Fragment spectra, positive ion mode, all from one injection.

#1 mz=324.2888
Big peaks (above 30% of base peak): 62.060 [C2H8NO+] | Mid-size peaks (5-30%): 67.054 [C5H7+] 69.070 [C5H9+] 81.070 [C6H9+] 95.085 [C7H11+] 109.101 [C8H13+] 307.262 [C20H35O2+ (loss of NH3)] 324.289 [C20H38NO2+ (precursor)]
Ion formula C20H38NO2+; adduct and structure open. Class: Organonitrogen compounds. Elutes at 393 s.

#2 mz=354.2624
Big peaks (above 30% of base peak): 71.085 [C5H11+] 182.117 [C10H16NO2+ (loss of C10H20O2)] 200.128 [C10H18NO3+ (loss of C10H18O)] 224.128 [C12H18NO3+ (loss of C8H18O)] 242.138 [C12H20NO4+ (loss of C8H16)] 312.252 [C18H34NO3+ (loss of C2H2O)] 354.263 [C20H36NO4+ (precursor)] | Mid-size peaks (5-30%): 57.070 [C4H9+] 67.054 [C5H7+] 81.070 [C6H9+] 93.070 [C7H9+] 95.085 [C7H11+] 99.080 [C6H11O+] 109.101 [C8H13+] 119.085 [C9H11+] 121.101 [C9H13+] 123.117 [C9H15+] 136.112 [C9H14N+] 137.096 [C9H13O+] 154.122 [C9H16NO+] 165.091 [C10H13O2+ (loss of C10H23NO2)] 178.122 [C11H16NO+ (loss of C9H20O3)] 183.101 [C10H15O3+ (loss of C10H21NO)] 196.133 [C11H18NO2+ (loss of C9H18O2)] 206.117 263.237 [C18H31O+ (loss of C2H5NO3)] 294.242 [C18H32NO2+ (loss of C2H4O2)] 313.256
Ion formula C20H36NO4+; adduct and structure open. Elutes at 394 s.

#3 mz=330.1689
Big peaks (above 30% of base peak): 107.049 [C7H7O+] 109.101 [C8H13+] 135.080 [C9H11O+ (loss of C10H13NO3)] 330.169 [C19H24NO4+ (precursor)] | Mid-size peaks (5-30%): 67.054 [C5H7+] 69.070 [C5H9+] 81.070 [C6H9+] 93.070 [C7H9+] 95.049 [C6H7O+] 95.085 [C7H11+] 105.070 [C8H9+] 107.085 [C8H11+] 119.085 [C9H11+] 121.101 [C9H13+] 123.044 [C7H7O2+] 133.065 [C9H9O+ (loss of C10H15NO3)] 133.101 [C10H13+ (loss of C9H11NO4)] 141.054 [C7H9O3+ (loss of C12H15NO)] 145.101 [C11H13+ (loss of C8H11NO4)] 147.116 [C11H15+ (loss of C8H9NO4)] 150.091 [C9H12NO+ (loss of C10H12O3)] 153.091 [C9H13O2+ (loss of C10H11NO2)] 187.148 [C14H19+ (loss of C5H5NO4)] 189.163 [C14H21+ (loss of C5H3NO4)] 196.097 [C10H14NO3+ (loss of C9H10O)] 303.064 311.199 313.216
Ion formula C19H24NO4+; adduct and structure open. Elutes at 397 s.

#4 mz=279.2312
Big peaks (above 30% of base peak): 67.054 [C5H7+] 81.070 [C6H9+ (loss of C12H22O2)] 95.085 [C7H11+ (loss of C11H20O2)] 109.101 [C8H13+ (loss of C10H18O2)] 279.231 [C18H31O2+ (precursor)] | Mid-size peaks (5-30%): 69.070 [C5H9+] 83.085 [C6H11+ (loss of C12H20O2)] 93.070 [C7H9+ (loss of C11H22O2)] 107.085 [C8H11+ (loss of C10H20O2)] 121.101 [C9H13+ (loss of C9H18O2)] 123.117 [C9H15+ (loss of C9H16O2)] 131.085 [C10H11+ (loss of C8H20O2)] 135.117 [C10H15+ (loss of C8H16O2)] 137.132 [C10H17+ (loss of C8H14O2)] 149.132 [C11H17+ (loss of C7H14O2)] 151.148 [C11H19+ (loss of C7H12O2)] 159.117 173.132 209.153 [C13H21O2+ (loss of C5H10)] | Small peaks (below 5%): 55.054 [C4H7+] 79.054 [C6H7+] 97.101 [C7H13+ (loss of C11H18O2)] 147.116 [C11H15+ (loss of C7H16O2)] 187.148 191.143 [C13H19O+ (loss of C5H12O)] 195.137 [C12H19O2+ (loss of C6H12)] 223.169 [C14H23O2+ (loss of C4H8)] 261.221 [C18H29O+ (loss of H2O)]
Ion formula C18H31O2+; adduct and structure open. Elutes at 399 s.

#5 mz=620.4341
Big peaks (above 30% of base peak): 57.070 [C4H9+] 89.059 [C4H9O2+] 133.086 [C6H13O3+] 277.215 [C18H29O2+] | Mid-size peaks (5-30%): 87.044 [C4H7O2+] 121.065 [C8H9O+] 131.070 [C6H11O3+] 147.080 [C10H11O+] 165.091 [C10H13O2+] 177.112 [C8H17O4+] 209.116 [C12H17O3+] 233.189 [C16H25O+] 321.241 [C20H33O3+] 491.283 [C24H43O10+ (loss of C8H19N)] 603.409 [C32H59O10+ (loss of NH3)] 620.436 [C32H62NO10+ (precursor)] | Small peaks (below 5%): 130.086 149.096 [C10H13O+]
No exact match. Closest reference: Nonoxynol-9, CCCCCCCCCc1ccc(OCCOCCOCCOCCOCCOCCOCCOCCOCCO)cc1 ([M+NH4]+ 634.4525), shifted by -14.0157 (-CH2). (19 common, 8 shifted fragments) Formula C32H58O10, [M+NH4]+. Probably one CH2 fewer (demethylated form or lower homolog); the site is not known. The formula is firmer than the structure. Elutes at 399 s.

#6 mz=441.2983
Big peaks (above 30% of base peak): 69.070 [C5H9+] 85.065 [C5H9O+] 167.079 249.163 [C19H21+ (loss of C9H20O4)] 267.174 [C19H23O+ (loss of C9H18O3)] 281.189 [C20H25O+ (loss of C8H16O3)] 423.288 [C28H39O3+ (loss of H2O)] 441.301 [C28H41O4+ (precursor)] | Mid-size peaks (5-30%): 67.054 [C5H7+] 81.070 [C6H9+] 83.085 [C6H11+] 93.070 [C7H9+] 95.085 [C7H11+] 107.085 [C8H11+] 109.101 [C8H13+] 113.059 [C6H9O2+] 119.085 [C9H11+] 123.116 [C9H15+] 143.085 [C11H11+] 154.049 173.096 [C12H13O+] 197.132 [C15H17+] 279.210 [C21H27+ (loss of C7H14O4)] 299.199 [C20H27O2+ (loss of C8H14O2)] 391.262 [C27H35O2+ (loss of CH6O2)] 405.278 [C28H37O2+ (loss of 2 H2O)] 409.272 [C27H37O3+ (loss of CH4O)] 424.292
Ion formula C28H41O4+; adduct and structure open. Elutes at 400 s.

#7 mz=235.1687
Big peaks (above 30% of base peak): 235.169 [C15H23O2+ (precursor)] | Mid-size peaks (5-30%): 57.070 [C4H9+ (loss of C11H14O2)] 179.106 [C11H15O2+ (loss of C4H8)] | Small peaks (below 5%): 123.044 [C7H7O2+ (loss of C8H16)] 175.075 180.110 189.091 191.070 217.085
Likely formula C15H22O2 ([M+H]+, ion C15H23O2+). Elutes at 400 s.
Structure candidates for C15H22O2 [M+H]+, most likely first: 3,5-Ditert-butyl-4-hydroxybenzaldehyde, CC(C)(C)c1cc(C=O)cc(C(C)(C)C)c1O 38%; 3,5-Di-tert-butylsalicylaldehyde, CC(C)(C)c1cc(C=O)c(O)c(C(C)(C)C)c1 19%; 3,5-Di-tert-butylbenzoic acid, CC(C)(C)c1cc(C(=O)O)cc(C(C)(C)C)c1 4%; none of these 39%

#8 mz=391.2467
Big peaks (above 30% of base peak): 149.023 [C8H5O3+] 391.247 [C23H35O5+ (precursor)] | Mid-size peaks (5-30%): 57.070 [C4H9+] 71.085 [C5H11+] 81.070 [C6H9+] 93.070 [C7H9+] 95.049 [C6H7O+] 95.085 [C7H11+] 107.085 [C8H11+] 109.101 [C8H13+] 119.085 [C9H11+] 121.101 [C9H13+] 123.044 [C7H7O2+] 135.117 [C10H15+] 141.054 [C7H9O3+] 167.034 [C8H7O4+] 185.096 [C13H13O+] 191.179 [C14H23+] 203.106 [C13H15O2+ (loss of C10H20O3)] 225.127 251.200 [C16H27O2+ (loss of C7H8O3)] 295.205 [C21H27O+ (loss of C2H8O4)] 313.216 [C21H29O2+ (loss of C2H6O3)] 336.004 345.015 349.144 355.226 [C23H31O3+ (loss of 2 H2O)] 373.236 [C23H33O4+ (loss of H2O)]
Ion formula C23H35O5+; adduct and structure open. Class: Prenol lipids. Elutes at 402 s.

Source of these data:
Organism: Alternaria
Acquired on: Q Exactive
Extract: ethyl acetate
Material: fungal culture extract
Time: 3 weeks
Method: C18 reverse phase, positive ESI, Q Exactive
Dataset: Chemical and Genetic Fungal Diversity
